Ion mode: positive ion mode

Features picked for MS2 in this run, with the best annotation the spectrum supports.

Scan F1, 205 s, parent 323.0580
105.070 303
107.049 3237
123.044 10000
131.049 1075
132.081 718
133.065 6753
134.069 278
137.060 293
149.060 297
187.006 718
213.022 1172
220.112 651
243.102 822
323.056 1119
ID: C15H15O6S+; most likely C15H14O6S as [M+H]+. No structure assigned. Estimated probability 0.99.
Chance of each structure for C15H14O6S [M+H]+: O=S(=O)(O)Oc1ccc(C2COc3cc(O)ccc3C2)cc1: 0.31; something else: 0.69
Peak formulas, by exact mass: 107.049 C7H7O+; 123.044 C7H7O2+; 131.049 C9H7O+; 133.065 C9H9O+; 187.006 C7H7O4S+; 213.022 C9H9O4S+; 243.102 C15H15O3+ (SO3 lost); 323.056 precursor

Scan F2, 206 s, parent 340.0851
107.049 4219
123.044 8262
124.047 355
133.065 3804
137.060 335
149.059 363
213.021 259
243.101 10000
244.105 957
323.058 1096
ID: C15H18NO6S+; most likely C15H14O6S as [M+NH4]+. No structure assigned. Estimated probability 0.98.
Chance of each structure for C15H14O6S [M+NH4]+: O=S(=O)(O)Oc1ccc(C2COc3cc(O)ccc3C2)cc1: 0.24; O=S(=O)(O)Oc1cccc(C2COc3cc(O)ccc3C2)c1 (in silico): 0.03; O=S(=O)(O)Oc1ccc2c(c1)OCC(c1ccc(O)cc1)C2 (in silico): 0.03; something else: 0.70
Peak formulas, by exact mass: 107.049 C7H7O+; 123.044 C7H7O2+; 133.065 C9H9O+; 243.101 C15H15O3+ (H3NO3S lost); 323.058 C15H15O6S+ (NH3 lost)

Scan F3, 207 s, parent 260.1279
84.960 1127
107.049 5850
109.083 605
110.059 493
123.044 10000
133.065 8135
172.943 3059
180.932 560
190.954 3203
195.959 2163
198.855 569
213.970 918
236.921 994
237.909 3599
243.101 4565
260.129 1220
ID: The ion is C15H18NO3+. Estimated probability 1.00.
Peak formulas, by exact mass: 107.049 C7H7O+; 123.044 C7H7O2+; 133.065 C9H9O+; 243.101 C15H15O3+ (NH3 lost); 260.129 precursor

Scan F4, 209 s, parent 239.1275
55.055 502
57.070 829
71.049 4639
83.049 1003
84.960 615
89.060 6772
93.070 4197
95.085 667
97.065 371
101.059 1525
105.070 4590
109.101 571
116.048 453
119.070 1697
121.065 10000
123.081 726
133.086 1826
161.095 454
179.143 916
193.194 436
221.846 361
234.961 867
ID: C13H19O4+; most likely C13H18O4 as [M+H]+. No structure assigned. Estimated probability 0.97.
Chance of each structure for C13H18O4 [M+H]+: Cc1ccc(C2OCC(CO)(CO)CO2)cc1: 0.21; [2-benzyl-5-(hydroxymethyl)-1,3-dioxan-5-yl]methanol, OCC1(CO)COC(Cc2ccccc2)OC1: 0.03; something else: 0.76
Peak formulas, by exact mass: 55.055 C4H7+; 57.070 C4H9+; 71.049 C4H7O+; 83.049 C5H7O+; 89.060 C4H9O2+; 93.070 C7H9+; 95.085 C7H11+; 101.059 C5H9O2+; 105.070 C8H9+; 109.101 C8H13+; 119.070 C5H11O3+; 121.065 C8H9O+; 123.081 C8H11O+; 133.086 C6H13O3+; 161.095 C11H13O+ (C2H6O3 lost)

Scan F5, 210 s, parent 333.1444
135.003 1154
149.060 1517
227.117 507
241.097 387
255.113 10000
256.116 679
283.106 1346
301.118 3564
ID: C17H21N2O5+; most likely C17H20N2O5 as [M+H]+. No structure assigned. Estimated probability 0.96.
Peak formulas, by exact mass: 135.003 C2H3N2O5+; 149.060 C9H9O2+; 227.117 C14H15N2O+; 255.113 C15H15N2O2+ (C2H6O3 lost); 301.118 C16H17N2O4+ (CH4O lost)

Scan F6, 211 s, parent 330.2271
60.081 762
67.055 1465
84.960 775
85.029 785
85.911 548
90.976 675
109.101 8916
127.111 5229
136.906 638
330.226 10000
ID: The ion is C17H32NO5+. Estimated probability 1.00.
Peak formulas, by exact mass: 60.081 C3H10N+; 67.055 C5H7+; 85.029 C4H5O2+; 109.101 C8H13+; 127.111 C8H15O+; 330.226 precursor

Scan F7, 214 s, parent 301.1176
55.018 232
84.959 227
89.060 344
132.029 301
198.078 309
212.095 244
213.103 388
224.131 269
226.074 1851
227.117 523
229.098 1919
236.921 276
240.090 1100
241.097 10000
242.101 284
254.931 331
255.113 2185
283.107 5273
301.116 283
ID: The ion is C16H17N2O4+. Estimated probability 1.00.
Peak formulas, by exact mass: 226.074 C13H10N2O2+•; 229.098 C13H13N2O2+ (C3H4O2 lost); 240.090 C14H12N2O2+•; 241.097 C14H13N2O2+ (C2H4O2 lost); 255.113 C15H15N2O2+ (CH2O2 lost); 283.107 C16H15N2O3+ (H2O lost); 301.116 precursor

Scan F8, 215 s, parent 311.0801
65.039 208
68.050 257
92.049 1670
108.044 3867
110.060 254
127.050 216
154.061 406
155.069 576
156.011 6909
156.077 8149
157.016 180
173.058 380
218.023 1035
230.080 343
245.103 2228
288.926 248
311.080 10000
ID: [M+H]+ of Sulfadimethoxine (C12H14N4O4S); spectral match. O=S(=O)(Nc1cc(OC)nc(OC)n1)c1ccc(N)cc1 Alternative with the same formula: Sulfadoxine (COc1ncnc(NS(=O)(=O)c2ccc(N)cc2)c1OC). Compound class: Benzenoids / Benzene and substituted derivatives.
Peak formulas, by exact mass: 65.039 C5H5+; 92.049 C6H6N+; 108.044 C6H6NO+; 110.060 C6H8NO+; 127.050 C5H7N2O2+; 154.061 C6H8N3O2+; 156.011 C6H6NO2S+; 156.077 C6H10N3O2+; 218.023 C6H8N3O4S+ (C6H7N lost); 245.103 C12H13N4O2+ (H2O2S lost); 311.080 precursor

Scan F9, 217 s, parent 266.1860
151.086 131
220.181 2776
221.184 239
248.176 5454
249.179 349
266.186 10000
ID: C14H24N3O2+; most likely C14H23N3O2 as [M+H]+. No structure assigned. Estimated probability 0.87.
Peak formulas, by exact mass: 220.181 C13H22N3+ (CH2O2 lost); 248.176 C14H22N3O+ (H2O lost); 266.186 precursor

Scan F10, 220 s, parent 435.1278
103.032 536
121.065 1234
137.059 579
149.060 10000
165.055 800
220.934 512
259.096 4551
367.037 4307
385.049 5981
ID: C21H23O10+; most likely C21H22O10 as [M+H]+. No structure assigned. Estimated probability 0.94.
Chance of each structure for C21H22O10 [M+H]+: CC(C(=O)c1ccc(OC2OC(C(=O)O)C(O)C(O)C2O)cc1O)c1ccc(O)cc1: 0.38; something else: 0.62
Peak formulas, by exact mass: 121.065 C8H9O+; 137.059 C8H9O2+; 149.060 C9H9O2+; 165.055 C9H9O3+; 259.096 C15H15O4+

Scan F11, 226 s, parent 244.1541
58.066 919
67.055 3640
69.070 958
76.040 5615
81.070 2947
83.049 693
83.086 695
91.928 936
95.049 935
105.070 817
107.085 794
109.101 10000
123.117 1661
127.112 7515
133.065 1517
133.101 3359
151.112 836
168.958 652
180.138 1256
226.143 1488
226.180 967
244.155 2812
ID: The ion is C12H22NO4+. Class: Carboxylic acids and derivatives. Estimated probability 1.00.
Peak formulas, by exact mass: 58.066 C3H8N+; 67.055 C5H7+; 69.070 C5H9+; 76.040 C2H6NO2+; 81.070 C6H9+; 83.049 C5H7O+; 83.086 C6H11+; 95.049 C6H7O+; 105.070 C8H9+; 107.085 C8H11+; 109.101 C8H13+; 123.117 C9H15+; 127.112 C8H15O+; 133.065 C9H9O+; 133.101 C10H13+; 151.112 C10H15O+ (C2H7NO3 lost); 180.138 C11H18NO+ (CH2O2 + H2O lost); 244.155 precursor

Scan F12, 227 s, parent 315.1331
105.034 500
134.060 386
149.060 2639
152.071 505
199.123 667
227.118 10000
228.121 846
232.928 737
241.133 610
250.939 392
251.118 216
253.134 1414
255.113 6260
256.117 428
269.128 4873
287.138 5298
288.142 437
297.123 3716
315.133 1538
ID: C17H19N2O4+; most likely C17H18N2O4 as [M+H]+. No structure assigned. Estimated probability 0.84.
Chance of each structure for C17H18N2O4 [M+H]+: C=CC1=C(C)C(=O)NC1=Cc1[nH]c(C=O)c(CCC(=O)O)c1C: 0.20; C=CC1=C(C)C(=Cc2[nH]c(C=O)c(CCC(=O)O)c2C)NC1=O: 0.09; something else: 0.71
Peak formulas, by exact mass: 105.034 C7H5O+; 149.060 C9H9O2+; 152.071 C8H10NO2+; 199.123 C13H15N2+; 227.118 C14H15N2O+ (C3H4O3 lost); 241.133 C15H17N2O+ (C2H2O3 lost); 253.134 C16H17N2O+ (CH2O3 lost); 255.113 C15H15N2O2+ (C2H4O2 lost); 269.128 C16H17N2O2+ (CH2O2 lost); 287.138 C16H19N2O3+ (CO lost); 297.123 C17H17N2O3+ (H2O lost); 315.133 precursor

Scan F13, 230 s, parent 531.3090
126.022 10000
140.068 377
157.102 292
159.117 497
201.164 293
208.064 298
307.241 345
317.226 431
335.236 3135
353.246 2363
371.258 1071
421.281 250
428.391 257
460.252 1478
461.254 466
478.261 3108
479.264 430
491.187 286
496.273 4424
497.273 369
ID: C26H47N2O7S+; most likely C26H43NO7S as [M+NH4]+. No structure assigned. Class: Steroids and steroid derivatives. Estimated probability 0.97.
Chance of each structure for C26H43NO7S [M+NH4]+: CC(CCC(=O)NCCS(=O)(=O)O)C1CCC2C3C(=O)C(O)C4CC(O)CCC4(C)C3CCC12C (in silico): 0.14; 7-oxo-taurodeoxycholate, CC(CCC(=O)NCCS(=O)(=O)O)C1CCC2C3C(=O)CC4CC(O)CCC4(C)C3CC(O)C12C: 0.14; something else: 0.72
Peak formulas, by exact mass: 126.022 C2H8NO3S+; 159.117 C12H15+; 353.246 C16H37N2O4S+; 371.258 C24H35O3+; 460.252 C26H38NO4S+ (H9NO3 lost); 478.261 C26H40NO5S+ (2 H2O + NH3 lost); 496.273 C26H42NO6S+ (H2O + NH3 lost)

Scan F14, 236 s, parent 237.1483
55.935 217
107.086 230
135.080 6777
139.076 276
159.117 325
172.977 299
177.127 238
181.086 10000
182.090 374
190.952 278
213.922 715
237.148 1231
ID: The ion is C14H21O3+. Estimated probability 1.00.
Peak formulas, by exact mass: 135.080 C9H11O+; 181.086 C10H13O3+ (C4H8 lost); 237.148 precursor

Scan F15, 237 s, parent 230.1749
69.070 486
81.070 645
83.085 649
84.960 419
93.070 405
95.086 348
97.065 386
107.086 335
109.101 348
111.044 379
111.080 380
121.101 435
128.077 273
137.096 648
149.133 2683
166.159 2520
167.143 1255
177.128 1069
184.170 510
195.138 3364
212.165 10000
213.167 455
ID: C12H24NO3+; most likely C12H23NO3 as [M+H]+. No structure assigned. Class: Fatty Acyls. Estimated probability 0.96.
Chance of each structure for C12H23NO3 [M+H]+: 12-amino-12-oxododecanoic acid, NC(=O)CCCCCCCCCCC(=O)O (in silico): 0.21; something else: 0.79
Peak formulas, by exact mass: 69.070 C5H9+; 81.070 C6H9+; 83.085 C6H11+; 93.070 C7H9+; 121.101 C9H13+; 137.096 C9H13O+ (C3H11NO2 lost); 149.133 C11H17+ (CH7NO3 lost); 166.159 C11H20N+ (CH2O2 + H2O lost); 167.143 C11H19O+ (CH5NO2 lost); 177.128 C12H17O+ (2 H2O + NH3 lost); 184.170 C11H22NO+ (CH2O2 lost); 195.138 C12H19O2+ (H2O + NH3 lost); 212.165 C12H22NO2+ (H2O lost)

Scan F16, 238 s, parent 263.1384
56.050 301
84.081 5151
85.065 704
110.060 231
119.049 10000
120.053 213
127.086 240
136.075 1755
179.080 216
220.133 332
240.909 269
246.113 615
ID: Formula only (level 4): ion C14H19N2O3+; adduct uncertain.
Peak formulas, by exact mass: 84.081 C5H10N+; 85.065 C5H9O+; 119.049 C8H7O+; 136.075 C8H10NO+; 246.113 C14H16NO3+ (NH3 lost)

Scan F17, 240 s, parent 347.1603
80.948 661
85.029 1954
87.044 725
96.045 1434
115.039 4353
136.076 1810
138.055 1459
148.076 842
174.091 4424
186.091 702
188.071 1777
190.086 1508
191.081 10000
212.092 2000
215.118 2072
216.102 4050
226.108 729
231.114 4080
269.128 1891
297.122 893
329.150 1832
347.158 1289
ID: Best ion formula, uncertain: C18H23N2O5+. Estimated probability 0.75.
Peak formulas, by exact mass: 85.029 C4H5O2+; 87.044 C4H7O2+; 96.045 C5H6NO+; 115.039 C5H7O3+; 136.076 C8H10NO+; 138.055 C7H8NO2+; 148.076 C9H10NO+; 174.091 C11H12NO+; 186.091 C12H12NO+; 188.071 C11H10NO2+; 190.086 C11H12NO2+; 191.081 C10H11N2O2+; 212.092 C10H14NO4+; 215.118 C13H15N2O+; 216.102 C13H14NO2+; 226.108 C11H16NO4+; 269.128 C16H17N2O2+ (C2H6O3 lost); 329.150 C18H21N2O4+ (H2O lost); 347.158 precursor

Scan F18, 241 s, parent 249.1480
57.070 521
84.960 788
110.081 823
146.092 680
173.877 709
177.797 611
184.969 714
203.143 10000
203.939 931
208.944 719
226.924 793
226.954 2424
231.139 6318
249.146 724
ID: The ion is C15H21O3+. Estimated probability 0.99.
Peak formulas, by exact mass: 57.070 C4H9+; 203.143 C14H19O+ (CH2O2 lost); 249.146 precursor

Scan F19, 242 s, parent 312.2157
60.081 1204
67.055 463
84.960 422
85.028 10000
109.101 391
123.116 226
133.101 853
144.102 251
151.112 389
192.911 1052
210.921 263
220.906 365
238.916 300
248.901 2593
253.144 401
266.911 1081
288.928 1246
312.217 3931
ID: Level 3: CAR 10:2 | C17H29NO4 | [M+H]+.
Peak formulas, by exact mass: 60.081 C3H10N+; 67.055 C5H7+; 85.028 C4H5O2+; 133.101 C10H13+; 253.144 C14H21O4+ (C3H9N lost); 312.217 precursor

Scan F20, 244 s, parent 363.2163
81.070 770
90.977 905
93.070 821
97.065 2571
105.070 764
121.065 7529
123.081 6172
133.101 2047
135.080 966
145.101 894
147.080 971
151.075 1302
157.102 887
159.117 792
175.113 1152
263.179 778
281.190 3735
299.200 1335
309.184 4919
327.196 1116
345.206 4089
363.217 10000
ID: The ion is C21H31O5+. Class: Steroids and steroid derivatives. Estimated probability 1.00.
Peak formulas, by exact mass: 81.070 C6H9+; 93.070 C7H9+; 97.065 C6H9O+; 105.070 C8H9+; 121.065 C8H9O+; 123.081 C8H11O+; 133.101 C10H13+; 135.080 C9H11O+; 145.101 C11H13+; 147.080 C10H11O+; 151.075 C9H11O2+; 157.102 C12H13+; 159.117 C12H15+; 175.113 C12H15O+; 263.179 C20H23+; 281.190 C20H25O+ (CH6O4 lost); 299.200 C20H27O2+ (CH2O2 + H2O lost); 309.184 C21H25O2+ (3 H2O lost); 327.196 C21H27O3+ (2 H2O lost); 345.206 C21H29O4+ (H2O lost); 363.217 precursor

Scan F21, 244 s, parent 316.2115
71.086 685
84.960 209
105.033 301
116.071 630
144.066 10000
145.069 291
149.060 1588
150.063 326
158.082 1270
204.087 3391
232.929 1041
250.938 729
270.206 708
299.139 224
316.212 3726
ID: C16H30NO5+; most likely C16H29NO5 as [M+H]+. No structure assigned. Class: Carboxylic acids and derivatives. Estimated probability 0.97.
Peak formulas, by exact mass: 71.086 C5H11+; 116.071 C5H10NO2+; 144.066 C6H10NO3+; 149.060 C9H9O2+; 158.082 C7H12NO3+; 204.087 C8H14NO5+; 270.206 C15H28NO3+ (CH2O2 lost); 316.212 precursor

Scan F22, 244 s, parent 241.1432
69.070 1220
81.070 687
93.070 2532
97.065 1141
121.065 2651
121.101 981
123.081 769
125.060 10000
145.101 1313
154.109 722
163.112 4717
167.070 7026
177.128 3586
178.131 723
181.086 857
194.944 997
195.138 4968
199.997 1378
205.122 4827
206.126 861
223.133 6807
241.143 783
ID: C13H21O4+; most likely C13H20O4 as [M+H]+. No structure assigned. Estimated probability 0.92.
Peak formulas, by exact mass: 69.070 C5H9+; 81.070 C6H9+; 93.070 C7H9+; 97.065 C6H9O+; 121.065 C8H9O+; 121.101 C9H13+; 123.081 C8H11O+; 125.060 C7H9O2+; 145.101 C11H13+ (C2H8O4 lost); 163.112 C11H15O+ (C2H6O3 lost); 167.070 C9H11O3+ (C4H10O lost); 177.128 C12H17O+ (CH2O2 + H2O lost); 181.086 C10H13O3+ (C3H8O lost); 195.138 C12H19O2+ (CH2O2 lost); 205.122 C13H17O2+ (2 H2O lost); 223.133 C13H19O3+ (H2O lost); 241.143 precursor

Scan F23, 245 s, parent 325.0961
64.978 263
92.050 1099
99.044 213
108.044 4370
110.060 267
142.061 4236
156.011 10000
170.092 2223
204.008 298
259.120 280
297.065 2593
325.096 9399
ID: C13H17N4O4S+; most likely C13H16N4O4S as [M+H]+. No structure assigned. Class: Benzene and substituted derivatives. Estimated probability 1.00.
Chance of each structure for C13H16N4O4S [M+H]+: CCOc1nc(NS(=O)(=O)c2ccc(N)cc2)cc(OC)n1 (in silico): 0.09; CCOc1cc(NS(=O)(=O)c2ccc(N)cc2)nc(OC)n1 (in silico): 0.05; CCOc1cc(OC)nc(NS(=O)(=O)c2ccc(N)cc2)n1 (in silico): 0.03; something else: 0.83
Peak formulas, by exact mass: 92.050 C6H6N+; 108.044 C6H6NO+; 142.061 C5H8N3O2+; 156.011 C6H6NO2S+; 170.092 C7H12N3O2+; 297.065 C11H13N4O4S+ (C2H4 lost); 325.096 precursor

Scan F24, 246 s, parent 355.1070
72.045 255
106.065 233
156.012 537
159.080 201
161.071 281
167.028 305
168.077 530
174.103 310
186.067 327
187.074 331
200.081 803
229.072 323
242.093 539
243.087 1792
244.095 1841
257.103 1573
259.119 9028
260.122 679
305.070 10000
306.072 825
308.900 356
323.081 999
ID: C14H19N4O5S+; most likely C14H18N4O5S as [M+H]+. No structure assigned. Estimated probability 0.97.
Peak formulas, by exact mass: 156.012 C6H6NO2S+; 168.077 C7H10N3O2+; 200.081 C11H10N3O+; 242.093 C13H12N3O2+; 243.087 C12H11N4O2+; 244.095 C12H12N4O2+•; 257.103 C13H13N4O2+ (CH6O3S lost); 259.119 C13H15N4O2+ (CH4O3S lost); 305.070 C13H13N4O3S+ (CH6O2 lost); 323.081 C13H15N4O4S+ (CH4O lost)

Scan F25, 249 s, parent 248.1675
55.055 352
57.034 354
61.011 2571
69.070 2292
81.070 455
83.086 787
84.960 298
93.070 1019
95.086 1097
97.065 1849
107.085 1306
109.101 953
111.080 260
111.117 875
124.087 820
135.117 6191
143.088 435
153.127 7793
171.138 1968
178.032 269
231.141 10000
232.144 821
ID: The ion is C12H26NO2S+. Estimated probability 0.98.
Peak formulas, by exact mass: 61.011 C2H5S+; 69.070 C5H9+; 81.070 C6H9+; 83.086 C6H11+; 93.070 C7H9+; 95.086 C7H11+; 97.065 C6H9O+; 107.085 C8H11+; 109.101 C8H13+; 111.117 C8H15+; 135.117 C10H15+; 143.088 C8H15S+; 153.127 C10H17O+ (C2H9NOS lost); 171.138 C10H19O2+ (C2H7NS lost); 231.141 C12H23O2S+ (NH3 lost)
